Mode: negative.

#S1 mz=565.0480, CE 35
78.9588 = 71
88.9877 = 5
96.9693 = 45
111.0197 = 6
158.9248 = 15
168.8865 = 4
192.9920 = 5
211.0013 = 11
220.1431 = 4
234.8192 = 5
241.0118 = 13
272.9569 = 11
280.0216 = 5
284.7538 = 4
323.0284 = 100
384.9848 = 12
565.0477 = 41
Putatively Uridine diphosphate glucose (C15H24N2O17P2, [M-H]-): O=c1nc(O)ccn1C1OC(COP(=O)(O)OP(=O)(O)OC2OC(CO)C(O)C(O)C2O)C(O)C1O Isomers are not excluded. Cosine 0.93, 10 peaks. Observed at 0.9 min.
Assigned peaks: 78.9588 = O3P-; 96.9693 = H2O4P-; 111.0197 = C4H3N2O2-; 211.0013 = C5H8O7P-; 241.0118 = C6H10O8P-; 280.0216 = C8H11NO8P-; 323.0284 = C9H12N2O9P-; 384.9848 = C9H11N2O11P2- loss of C6H12O6; 565.0477 = C15H23N2O17P2- precursor

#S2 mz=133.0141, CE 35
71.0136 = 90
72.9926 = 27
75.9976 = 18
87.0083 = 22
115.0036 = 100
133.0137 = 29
Composition C4H5O5-; not identified further. Estimated probability 1.00. Observed at 1.2 min.
Assigned peaks: 71.0136 = C3H3O2- loss of CH2O3; 72.9926 = C2HO3- loss of C2H4O2; 87.0083 = C3H3O3- loss of CH2O2; 115.0036 = C4H3O4- loss of H2O; 133.0137 = C4H5O5- precursor

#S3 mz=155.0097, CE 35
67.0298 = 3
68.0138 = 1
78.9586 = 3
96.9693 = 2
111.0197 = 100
C5H3N2O4-; most likely C5H4N2O4 as [M-H]-. No structure assigned. Estimated probability 0.99. Observed at 1.0 min.
Chance of each structure for C5H4N2O4 [M-H]-: Orotic acid, O=C(O)c1cc(O)nc(O)n1: 0.33; other: 0.67
Assigned peaks: 111.0197 = C4H3N2O2- loss of CO2

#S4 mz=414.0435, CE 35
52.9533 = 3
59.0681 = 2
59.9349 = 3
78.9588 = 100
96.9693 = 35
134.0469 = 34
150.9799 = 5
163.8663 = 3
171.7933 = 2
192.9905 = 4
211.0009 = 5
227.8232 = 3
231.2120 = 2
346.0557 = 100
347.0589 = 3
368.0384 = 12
Composition C11H14N5NaO9P-; not identified further. This ion alone may not settle the call. Estimated probability 0.98. Observed at 1.1 min.
Assigned peaks: 78.9588 = O3P-; 96.9693 = H2O4P-; 346.0557 = C10H13N5O7P- loss of CHNaO2

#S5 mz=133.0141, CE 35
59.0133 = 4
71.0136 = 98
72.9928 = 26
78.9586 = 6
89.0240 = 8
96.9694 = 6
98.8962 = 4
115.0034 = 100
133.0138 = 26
Composition C4H5O5-; not identified further. Estimated probability 1.00. Observed at 1.1 min.
Assigned peaks: 59.0133 = C2H3O2- loss of C2H2O3; 71.0136 = C3H3O2- loss of CH2O3; 72.9928 = C2HO3- loss of C2H4O2; 89.0240 = C3H5O3- loss of CO2; 115.0034 = C4H3O4- loss of H2O; 133.0138 = C4H5O5- precursor

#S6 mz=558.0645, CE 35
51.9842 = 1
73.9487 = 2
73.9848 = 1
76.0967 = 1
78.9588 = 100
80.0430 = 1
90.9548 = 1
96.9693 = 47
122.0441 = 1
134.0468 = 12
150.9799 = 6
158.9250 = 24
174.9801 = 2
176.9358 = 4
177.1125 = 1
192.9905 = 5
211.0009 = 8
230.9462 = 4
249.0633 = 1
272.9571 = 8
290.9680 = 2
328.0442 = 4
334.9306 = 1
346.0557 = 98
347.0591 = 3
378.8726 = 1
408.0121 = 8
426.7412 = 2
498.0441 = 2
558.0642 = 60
C15H23N5O14P2, seen as [M-H]-. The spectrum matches Adenosine 5'-diphosphoribose, n1cnc2c(ncn2C2OC(COP(=O)(O)OP(=O)(O)OCC3OC(O)C(O)C3O)C(O)C2O)c1N (MSI level 2). Ambiguous: Nc1ncnc2c1ncn2C1OC(COP(=O)(O)OP(=O)(O)OCC(O)C(O)C(O)C=O)C(O)C1O fits too. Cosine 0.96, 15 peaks. Observed at 1.1 min.
Assigned peaks: 78.9588 = O3P-; 96.9693 = H2O4P-; 134.0468 = C5H4N5-; 150.9799 = C3H4O5P-; 174.9801 = C5H4O5P-; 192.9905 = C5H6O6P-; 211.0009 = C5H8O7P-; 230.9462 = C3H5O8P2-; 346.0557 = C10H13N5O7P-; 558.0642 = C15H22N5O14P2- precursor

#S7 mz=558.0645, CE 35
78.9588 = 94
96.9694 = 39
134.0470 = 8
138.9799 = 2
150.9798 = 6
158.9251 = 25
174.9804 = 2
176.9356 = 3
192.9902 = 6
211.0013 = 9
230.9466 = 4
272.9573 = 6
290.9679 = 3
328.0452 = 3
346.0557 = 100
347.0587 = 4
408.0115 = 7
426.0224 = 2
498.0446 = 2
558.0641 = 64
Adenosine 5'-diphosphoribose, C15H23N5O14P2, [M-H]-, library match (level 2). SMILES Nc1ncnc2c1ncn2C1OC(COP(=O)(O)OP(=O)(O)OCC2OC(O)C(O)C2O)C(O)C1O The spectrum does not separate it from Nc1ncnc2c1ncn2C1OC(COP(=O)(O)OP(=O)(O)OCC(O)C(O)C(O)C=O)C(O)C1O. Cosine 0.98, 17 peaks. Observed at 1.0 min.
Assigned peaks: 78.9588 = O3P-; 96.9694 = H2O4P-; 134.0470 = C5H4N5-; 138.9799 = C2H4O5P-; 150.9798 = C3H4O5P-; 192.9902 = C5H6O6P-; 211.0013 = C5H8O7P-; 328.0452 = C10H11N5O6P-; 346.0557 = C10H13N5O7P-; 408.0115 = C10H12N5O9P2- loss of C5H10O5; 426.0224 = C10H14N5O10P2- loss of C5H8O4; 558.0641 = C15H22N5O14P2- precursor

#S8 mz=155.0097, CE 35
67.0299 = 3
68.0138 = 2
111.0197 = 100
C5H3N2O4-; most likely C5H4N2O4 as [M-H]-. No structure assigned. Estimated probability 0.99. Observed at 1.1 min.
Chance of each structure for C5H4N2O4 [M-H]-: Orotic acid, O=C(O)c1cc(O)nc(O)n1: 0.33; other: 0.67
Assigned peaks: 111.0197 = C4H3N2O2- loss of CO2

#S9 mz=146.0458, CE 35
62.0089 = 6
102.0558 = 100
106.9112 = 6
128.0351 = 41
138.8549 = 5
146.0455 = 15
Composition C5H8NO4-; not identified further. Estimated probability 1.00. Observed at 0.9 min.
Assigned peaks: 102.0558 = C4H8NO2- loss of CO2; 128.0351 = C5H6NO3- loss of H2O; 146.0455 = C5H8NO4- precursor

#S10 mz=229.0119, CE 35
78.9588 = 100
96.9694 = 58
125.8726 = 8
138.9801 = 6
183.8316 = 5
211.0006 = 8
Composition C5H10O8P-; not identified further. Estimated probability 1.00. Observed at 0.8 min.
Assigned peaks: 78.9588 = O3P- loss of C5H10O5; 96.9694 = H2O4P- loss of C5H8O4; 138.9801 = C2H4O5P- loss of C3H6O3; 211.0006 = C5H8O7P- loss of H2O

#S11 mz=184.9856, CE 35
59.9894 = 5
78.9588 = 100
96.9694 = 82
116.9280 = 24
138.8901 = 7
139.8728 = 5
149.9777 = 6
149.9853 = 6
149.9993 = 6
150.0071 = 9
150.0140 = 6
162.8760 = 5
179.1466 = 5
C3H6O7P-; most likely C3H7O7P as [M-H]-. No structure assigned. Estimated probability 0.96. Observed at 1.0 min.
Chance of each structure for C3H7O7P [M-H]-: 2-phosphoglyceric acid, O=C(O)C(CO)OP(=O)(O)O: 0.33; 3-phosphoglyceric acid, O=C(O)C(O)COP(=O)(O)O: 0.30; phosphono 2,3-dihydroxypropanoate, O=C(OP(=O)(O)O)C(O)CO: 0.04; other: 0.33
Assigned peaks: 78.9588 = O3P- loss of C3H6O4; 96.9694 = H2O4P- loss of C3H4O3

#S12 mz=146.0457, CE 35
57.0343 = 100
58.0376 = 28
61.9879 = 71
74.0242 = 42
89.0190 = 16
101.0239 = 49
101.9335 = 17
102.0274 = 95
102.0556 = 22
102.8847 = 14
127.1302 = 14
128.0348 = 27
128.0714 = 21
Composition C5H8NO4-; not identified further. Estimated probability 0.95. Observed at 1.1 min.
Assigned peaks: 57.0343 = C3H5O- loss of C2H3NO3; 74.0242 = C2H4NO2- loss of C3H4O2; 101.0239 = C4H5O3- loss of CH3NO; 102.0556 = C4H8NO2- loss of CO2; 128.0348 = C5H6NO3- loss of H2O

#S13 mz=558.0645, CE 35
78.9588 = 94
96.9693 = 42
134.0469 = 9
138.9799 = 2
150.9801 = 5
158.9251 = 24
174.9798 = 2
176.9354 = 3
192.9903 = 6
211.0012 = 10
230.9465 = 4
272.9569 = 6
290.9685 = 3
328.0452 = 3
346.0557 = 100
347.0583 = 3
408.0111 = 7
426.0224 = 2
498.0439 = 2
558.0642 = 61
C15H23N5O14P2, seen as [M-H]-. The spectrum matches Adenosine 5'-diphosphoribose, Nc1ncnc2c1ncn2C1OC(COP(=O)(O)OP(=O)(O)OCC2OC(O)C(O)C2O)C(O)C1O (MSI level 2). Alternative with the same formula: Nc1ncnc2c1ncn2C1OC(COP(=O)(O)OP(=O)(O)OCC(O)C(O)C(O)C=O)C(O)C1O. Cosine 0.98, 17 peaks. Observed at 0.9 min.
Assigned peaks: 78.9588 = O3P-; 96.9693 = H2O4P-; 134.0469 = C5H4N5-; 138.9799 = C2H4O5P-; 150.9801 = C3H4O5P-; 174.9798 = C5H4O5P-; 192.9903 = C5H6O6P-; 211.0012 = C5H8O7P-; 230.9465 = C3H5O8P2-; 272.9569 = C5H7O9P2-; 290.9685 = C6H5N4O6P2-; 328.0452 = C10H11N5O6P-; 346.0557 = C10H13N5O7P-; 408.0111 = C10H12N5O9P2- loss of C5H10O5; 426.0224 = C10H14N5O10P2- loss of C5H8O4; 558.0642 = C15H22N5O14P2- precursor

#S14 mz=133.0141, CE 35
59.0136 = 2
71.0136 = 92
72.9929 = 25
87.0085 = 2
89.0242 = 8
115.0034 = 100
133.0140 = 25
Composition C4H5O5-; not identified further. Likely class: Hydroxy acids and derivatives. Estimated probability 1.00. Observed at 1.0 min.
Assigned peaks: 71.0136 = C3H3O2- loss of CH2O3; 72.9929 = C2HO3- loss of C2H4O2; 89.0242 = C3H5O3- loss of CO2; 115.0034 = C4H3O4- loss of H2O; 133.0140 = C4H5O5- precursor

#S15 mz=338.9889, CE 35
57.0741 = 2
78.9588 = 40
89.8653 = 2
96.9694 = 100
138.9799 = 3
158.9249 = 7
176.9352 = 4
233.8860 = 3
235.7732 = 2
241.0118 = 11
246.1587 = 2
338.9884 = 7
C6H13O12P2-; most likely C6H14O12P2 as [M-H]-. No structure assigned. Estimated probability 0.99. Observed at 1.2 min.
Chance of each structure for C6H14O12P2 [M-H]-: Fosfructose, O=P(O)(O)OCC1OC(O)(COP(=O)(O)O)C(O)C1O: 0.30; 1,6-di-O-phosphono-fructose, O=C(COP(=O)(O)O)C(O)C(O)C(O)COP(=O)(O)O: 0.14; Fructose 2,6-bisphosphate, O=P(O)(O)OCC1OC(CO)(OP(=O)(O)O)C(O)C1O: 0.13; other: 0.43
Assigned peaks: 78.9588 = O3P-; 96.9694 = H2O4P-; 241.0118 = C6H10O8P- loss of H3PO4; 338.9884 = C6H13O12P2- precursor

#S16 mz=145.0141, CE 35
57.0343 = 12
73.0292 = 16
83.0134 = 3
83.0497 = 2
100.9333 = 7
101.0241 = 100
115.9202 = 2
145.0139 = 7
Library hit: Alpha-ketoglutaric acid; C5H6O5; [M-H]-; C(CC(=O)O)C(=O)C(=O)O. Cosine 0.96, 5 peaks. Observed at 1.1 min.
Assigned peaks: 57.0343 = C3H5O- loss of C2O4; 73.0292 = C3H5O2- loss of C2O3; 101.0241 = C4H5O3- loss of CO2; 145.0139 = C5H5O5- precursor

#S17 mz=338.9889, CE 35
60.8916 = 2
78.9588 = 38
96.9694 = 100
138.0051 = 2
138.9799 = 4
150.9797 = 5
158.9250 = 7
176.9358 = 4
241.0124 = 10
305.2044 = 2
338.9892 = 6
C6H13O12P2-; most likely C6H14O12P2 as [M-H]-. No structure assigned. Likely class: Organooxygen compounds. Estimated probability 0.99. Observed at 1.0 min.
Chance of each structure for C6H14O12P2 [M-H]-: Fosfructose, O=P(O)(O)OCC1OC(O)(COP(=O)(O)O)C(O)C1O: 0.30; 1,6-di-O-phosphono-fructose, O=C(COP(=O)(O)O)C(O)C(O)C(O)COP(=O)(O)O: 0.14; Fructose 2,6-bisphosphate, O=P(O)(O)OCC1OC(CO)(OP(=O)(O)O)C(O)C1O: 0.13; other: 0.43
Assigned peaks: 78.9588 = O3P-; 96.9694 = H2O4P-; 150.9797 = C3H4O5P- loss of C3H9O7P; 241.0124 = C6H10O8P- loss of H3PO4; 338.9892 = C6H13O12P2- precursor

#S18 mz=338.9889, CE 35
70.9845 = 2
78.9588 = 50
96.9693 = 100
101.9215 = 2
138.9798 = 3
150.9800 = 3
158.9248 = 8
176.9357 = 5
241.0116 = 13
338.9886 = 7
C6H13O12P2-; most likely C6H14O12P2 as [M-H]-. No structure assigned. Estimated probability 0.99. Observed at 1.1 min.
Chance of each structure for C6H14O12P2 [M-H]-: Fosfructose, O=P(O)(O)OCC1OC(O)(COP(=O)(O)O)C(O)C1O: 0.30; 1,6-di-O-phosphono-fructose, O=C(COP(=O)(O)O)C(O)C(O)C(O)COP(=O)(O)O: 0.14; Fructose 2,6-bisphosphate, O=P(O)(O)OCC1OC(CO)(OP(=O)(O)O)C(O)C1O: 0.13; other: 0.43
Assigned peaks: 78.9588 = O3P-; 96.9693 = H2O4P-; 241.0116 = C6H10O8P- loss of H3PO4; 338.9886 = C6H13O12P2- precursor

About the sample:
Species: Vibrio cholerae
Acquired on: Thermo Fusion Orbitrap
Genotype: wild type
Method: rp neg
Material: bacterial cells
Strain: N16961 background
Sample metadata: sample source: Bacterial origin
Study: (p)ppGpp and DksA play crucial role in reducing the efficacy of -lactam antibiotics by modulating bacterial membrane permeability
